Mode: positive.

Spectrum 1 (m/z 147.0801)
91.0542	123	C7H7+ loss of C3H4O
119.0854	870	C9H11+ loss of CO
123.9642	397
137.0961	131
147.0803	999	C10H11O+ precursor
Call: Ion formula C10H11O+; adduct and structure open. Class: Benzene and substituted derivatives. Estimated probability 1.00. Observed at 5.5 min.

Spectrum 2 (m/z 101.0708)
84.0443	43	C4H6NO+ loss of NH3
98.0045	40
101.0708	999	C4H9N2O+ precursor
Call: C4H9N2O+; most likely C4H8N2O as [M+H]+. No structure assigned. Estimated probability 0.96. Observed at 5.7 min.
Structure candidates for C4H8N2O [M+H]+, most likely first: 1,3-diazinan-2-one, O=C1NCCCN1 (9%) | 4-methylimidazolidin-2-one, CC1CNC(=O)N1 (4%) | other (87%)

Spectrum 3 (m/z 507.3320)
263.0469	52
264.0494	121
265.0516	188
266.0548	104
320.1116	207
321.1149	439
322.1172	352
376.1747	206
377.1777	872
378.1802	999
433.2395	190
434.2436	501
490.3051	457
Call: Unassigned. Observed at 5.9 min.

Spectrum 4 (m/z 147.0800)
91.0541	107	C7H7+ loss of C3H4O
105.9534	75
117.0698	36
119.0854	905	C9H11+ loss of CO
123.9642	893
137.0959	103
147.0803	999	C10H11O+ precursor
Call: Ion formula C10H11O+; adduct and structure open. Class: Benzene and substituted derivatives. Estimated probability 1.00. Observed at 6.2 min.

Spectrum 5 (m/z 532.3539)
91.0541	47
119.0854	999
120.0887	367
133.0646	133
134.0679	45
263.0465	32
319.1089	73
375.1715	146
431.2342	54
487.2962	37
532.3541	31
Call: Not annotated. Observed at 6.5 min.

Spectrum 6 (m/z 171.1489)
83.0855	151	C6H11+ loss of C3H8N2O
89.0710	730	C3H9N2O+ loss of C6H10
100.1119	152	C6H14N+ loss of C3H5NO
171.1489	999	C9H19N2O+ precursor
Call: C9H19N2O+; most likely C9H18N2O as [M+H]+. No structure assigned. Estimated probability 0.98. Observed at 6.6 min.
Structure candidates for C9H18N2O [M+H]+, most likely first: 1-Cyclohexyl-3-ethylurea, CCNC(=O)NC1CCCCC1 (24%) | 2-amino-N-cyclohexylpropanamide, CC(N)C(=O)NC1CCCCC1 (7%) | other (69%)

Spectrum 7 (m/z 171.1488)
83.0856	163	C6H11+ loss of C3H8N2O
89.0709	707	C3H9N2O+ loss of C6H10
100.1119	233	C6H14N+ loss of C3H5NO
171.1489	999	C9H19N2O+ precursor
Call: C9H19N2O+; most likely C9H18N2O as [M+H]+. No structure assigned. Estimated probability 0.98. Observed at 6.9 min.
Structure candidates for C9H18N2O [M+H]+, most likely first: 1-Cyclohexyl-3-ethylurea, CCNC(=O)NC1CCCCC1 (24%) | 2-amino-N-cyclohexylpropanamide, CC(N)C(=O)NC1CCCCC1 (7%) | other (69%)

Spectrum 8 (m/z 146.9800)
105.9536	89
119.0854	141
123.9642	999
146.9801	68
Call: No annotation. Observed at 7.0 min.

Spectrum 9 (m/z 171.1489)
83.0855	112	C6H11+ loss of C3H8N2O
89.0709	625	C3H9N2O+ loss of C6H10
100.1120	297	C6H14N+ loss of C3H5NO
130.0166	24
171.1490	999	C9H19N2O+ precursor
Call: C9H19N2O+; most likely C9H18N2O as [M+H]+. No structure assigned. Estimated probability 0.98. Observed at 7.0 min.
Structure candidates for C9H18N2O [M+H]+, most likely first: 1-Cyclohexyl-3-ethylurea, CCNC(=O)NC1CCCCC1 (24%) | 2-amino-N-cyclohexylpropanamide, CC(N)C(=O)NC1CCCCC1 (7%) | other (69%)

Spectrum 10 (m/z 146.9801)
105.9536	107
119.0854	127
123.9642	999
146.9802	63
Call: No annotation. Observed at 7.1 min.

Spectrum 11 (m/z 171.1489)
83.0856	135	C6H11+ loss of C3H8N2O
89.0709	650	C3H9N2O+ loss of C6H10
100.1120	296	C6H14N+ loss of C3H5NO
171.1490	999	C9H19N2O+ precursor
Call: C9H19N2O+; most likely C9H18N2O as [M+H]+. No structure assigned. Estimated probability 0.98. Observed at 7.1 min.
Structure candidates for C9H18N2O [M+H]+, most likely first: 1-Cyclohexyl-3-ethylurea, CCNC(=O)NC1CCCCC1 (24%) | 2-amino-N-cyclohexylpropanamide, CC(N)C(=O)NC1CCCCC1 (7%) | other (69%)

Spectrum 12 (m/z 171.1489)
83.0855	102	C6H11+ loss of C3H8N2O
89.0709	607	C3H9N2O+ loss of C6H10
100.1120	322	C6H14N+ loss of C3H5NO
171.1490	999	C9H19N2O+ precursor
Call: C9H19N2O+; most likely C9H18N2O as [M+H]+. No structure assigned. Estimated probability 0.98. Observed at 7.2 min.
Structure candidates for C9H18N2O [M+H]+, most likely first: 1-Cyclohexyl-3-ethylurea, CCNC(=O)NC1CCCCC1 (24%) | 2-amino-N-cyclohexylpropanamide, CC(N)C(=O)NC1CCCCC1 (7%) | other (69%)

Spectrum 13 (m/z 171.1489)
83.0854	137	C6H11+ loss of C3H8N2O
89.0708	598	C3H9N2O+ loss of C6H10
100.1120	482	C6H14N+ loss of C3H5NO
171.1490	999	C9H19N2O+ precursor
Call: C9H19N2O+; most likely C9H18N2O as [M+H]+. No structure assigned. Estimated probability 0.98. Observed at 7.3 min.
Structure candidates for C9H18N2O [M+H]+, most likely first: 1-Cyclohexyl-3-ethylurea, CCNC(=O)NC1CCCCC1 (24%) | 2-amino-N-cyclohexylpropanamide, CC(N)C(=O)NC1CCCCC1 (7%) | other (69%)

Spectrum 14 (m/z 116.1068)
81.0700	125	C6H9+ loss of H2O + NH3
98.0963	999	C6H12N+ loss of H2O
116.1069	510	C6H14NO+ precursor
Call: Ion formula C6H14NO+; adduct and structure open. Estimated probability 1.00. Observed at 7.4 min.

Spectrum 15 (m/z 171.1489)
83.0855	115	C6H11+ loss of C3H8N2O
89.0710	676	C3H9N2O+ loss of C6H10
100.1120	422	C6H14N+ loss of C3H5NO
171.1490	999	C9H19N2O+ precursor
Call: C9H19N2O+; most likely C9H18N2O as [M+H]+. No structure assigned. Estimated probability 0.98. Observed at 7.4 min.
Structure candidates for C9H18N2O [M+H]+, most likely first: 1-Cyclohexyl-3-ethylurea, CCNC(=O)NC1CCCCC1 (24%) | 2-amino-N-cyclohexylpropanamide, CC(N)C(=O)NC1CCCCC1 (7%) | other (69%)

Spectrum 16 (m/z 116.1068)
81.0699	118	C6H9+ loss of H2O + NH3
98.0963	999	C6H12N+ loss of H2O
116.1069	539	C6H14NO+ precursor
Call: Ion formula C6H14NO+; adduct and structure open. Estimated probability 1.00. Observed at 7.5 min.

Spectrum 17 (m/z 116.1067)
81.0700	133	C6H9+ loss of H2O + NH3
98.0963	999	C6H12N+ loss of H2O
116.1068	457	C6H14NO+ precursor
Call: Ion formula C6H14NO+; adduct and structure open. Estimated probability 1.00. Observed at 7.8 min.

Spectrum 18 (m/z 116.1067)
81.0699	118	C6H9+ loss of H2O + NH3
98.0963	999	C6H12N+ loss of H2O
116.1068	534	C6H14NO+ precursor
Call: Ion formula C6H14NO+; adduct and structure open. Estimated probability 1.00. Observed at 8.0 min.

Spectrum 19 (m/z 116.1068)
81.0700	132	C6H9+ loss of H2O + NH3
98.0964	999	C6H12N+ loss of H2O
116.1069	493	C6H14NO+ precursor
Call: Ion formula C6H14NO+; adduct and structure open. Estimated probability 1.00. Observed at 8.1 min.

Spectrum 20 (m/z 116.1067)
81.0700	107	C6H9+ loss of H2O + NH3
98.0964	999	C6H12N+ loss of H2O
116.1069	500	C6H14NO+ precursor
Call: Ion formula C6H14NO+; adduct and structure open. Estimated probability 1.00. Observed at 8.2 min.

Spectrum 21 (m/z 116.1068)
81.0699	105	C6H9+ loss of H2O + NH3
98.0964	999	C6H12N+ loss of H2O
116.1069	550	C6H14NO+ precursor
Call: Ion formula C6H14NO+; adduct and structure open. Estimated probability 1.00. Observed at 8.5 min.

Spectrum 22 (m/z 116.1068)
81.0699	134	C6H9+ loss of H2O + NH3
98.0963	999	C6H12N+ loss of H2O
116.1069	543	C6H14NO+ precursor
Call: Ion formula C6H14NO+; adduct and structure open. Estimated probability 1.00. Observed at 8.9 min.

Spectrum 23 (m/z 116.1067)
81.0699	114	C6H9+ loss of H2O + NH3
98.0963	999	C6H12N+ loss of H2O
116.1068	502	C6H14NO+ precursor
Call: Ion formula C6H14NO+; adduct and structure open. Estimated probability 1.00. Observed at 9.1 min.

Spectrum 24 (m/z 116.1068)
81.0699	111	C6H9+ loss of H2O + NH3
98.0963	999	C6H12N+ loss of H2O
116.1068	480	C6H14NO+ precursor
Call: Ion formula C6H14NO+; adduct and structure open. Estimated probability 1.00. Observed at 9.1 min.

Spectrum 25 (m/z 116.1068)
79.0543	36
81.0700	125	C6H9+ loss of H2O + NH3
98.0964	999	C6H12N+ loss of H2O
116.1069	520	C6H14NO+ precursor
Call: Ion formula C6H14NO+; adduct and structure open. Estimated probability 1.00. Observed at 9.3 min.

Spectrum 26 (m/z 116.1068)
81.0700	113	C6H9+ loss of H2O + NH3
98.0963	999	C6H12N+ loss of H2O
116.1068	476	C6H14NO+ precursor
Call: Ion formula C6H14NO+; adduct and structure open. Estimated probability 1.00. Observed at 9.4 min.

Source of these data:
Source: Homo sapiens
Acquired on: Q Exactive
Preparation in this study: Tooth powder extracted with methanol-water (1:1); internal standards sulfamethizole and sulfachloropyridazine; reverse phase C18 LC, ESI positive, Q Exactive.
Clinical group: no disease reported
Extract: methanol-water (1:1)
Material: tooth powder
Method: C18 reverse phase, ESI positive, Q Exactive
Project: phase2 1000 teeth
Repository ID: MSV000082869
